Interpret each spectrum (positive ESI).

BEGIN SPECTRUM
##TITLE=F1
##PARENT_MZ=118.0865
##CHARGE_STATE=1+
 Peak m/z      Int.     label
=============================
  58.0657       100 C3H8N+ (C2H4O2 lost)
  58.0889        17
  71.9743         6
 114.0006         5
END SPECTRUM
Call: Ion formula C5H12NO2+; adduct and structure open. Elutes at 5 s.

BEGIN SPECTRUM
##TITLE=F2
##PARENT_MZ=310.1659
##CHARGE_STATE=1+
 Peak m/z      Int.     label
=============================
 251.0917       100 C13H15O5+ (piece *CCOC(=O)C=Cc1cc(OC)c(O)c(OC)c1)
 175.0388        26
 207.0639        23
 147.0443        10 C9H7O2+ coumaroyl acylium
 119.0483         6  C8H7O+
 251.2366         4
 236.0676         3
  91.0542         3 C7H7+ benzyl/tropylium
 190.0625         2
END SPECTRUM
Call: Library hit: Sinapine; C16H24NO5; [M]+; COc1cc(C=CC(=O)OCC[N+](C)(C)C)cc(OC)c1O. Elutes at 30 s.

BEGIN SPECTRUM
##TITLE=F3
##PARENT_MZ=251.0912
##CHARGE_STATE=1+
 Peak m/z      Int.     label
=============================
 175.0386       100 C10H7O3+ (C3H8O2 lost)
 119.0490        74  C8H7O+
  91.0544        49   C7H7+
 207.0658        41 C11H11O4+ (C2H4O lost)
 147.0439        40 C9H7O2+
 251.0896        26 precursor
 129.0332        17  C9H5O+
 164.0472         9
 151.0365         9
 101.0355         9
 162.0317         8
 163.0340         8
 134.0373         6
 192.0407         6
END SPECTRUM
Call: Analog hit: Sinapic acid | COc1cc(C=CC(=O)O)cc(OC)c1O | [M+H-H2O]+ | delta +44.0262 | +C2H4O. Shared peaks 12, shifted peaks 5. That gives C13H15O5+. The scaffold is a hypothesis. Possibly an in-source product of F2. Elutes at 30 s.

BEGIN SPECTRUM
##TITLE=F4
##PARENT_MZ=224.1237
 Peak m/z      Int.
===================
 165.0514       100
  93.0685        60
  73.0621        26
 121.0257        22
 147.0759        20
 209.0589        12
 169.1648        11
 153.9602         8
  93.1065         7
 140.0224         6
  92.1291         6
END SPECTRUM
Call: Unassigned. Elutes at 35 s.

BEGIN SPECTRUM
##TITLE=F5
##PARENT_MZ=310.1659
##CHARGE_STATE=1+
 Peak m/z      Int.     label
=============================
 251.0906       100 C13H15O5+ (piece *CCOC(=O)C=Cc1cc(OC)c(O)c(OC)c1)
 207.0658        28 C11H11O4+ (piece *C(=O)C=Cc1cc(OC)c(O)c(OC)c1)
 175.0375        17
 147.0426        12
  86.0978         7
 119.0463         4
 132.0617         4
 192.0432         4
  91.0547         3
  50.0164         3
 186.0889         3
 129.0348         3
 115.0551         2
 251.2298         2
END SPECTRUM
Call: Best structure, with high confidence: Sinapine, COc1cc(C=CC(=O)OCC[N+](C)(C)C)cc(OC)c1O (C16H24NO5, [M]+). Likely class: Cinnamic acids and derivatives. Elutes at 49 s.
Ranked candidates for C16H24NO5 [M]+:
Sinapine, COc1cc(C=CC(=O)OCC[N+](C)(C)C)cc(OC)c1O: 93%
not listed: 7%

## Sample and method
Organism: Arabidopsis thaliana
Sample: method: Q-TOF positive MS/MS; genotype: transgenic line 111 (introduced gene)
Dataset: Metabolomics Workbench ST000320 - GNPS - Single treatment gene impact on Arabidopsis metabolites
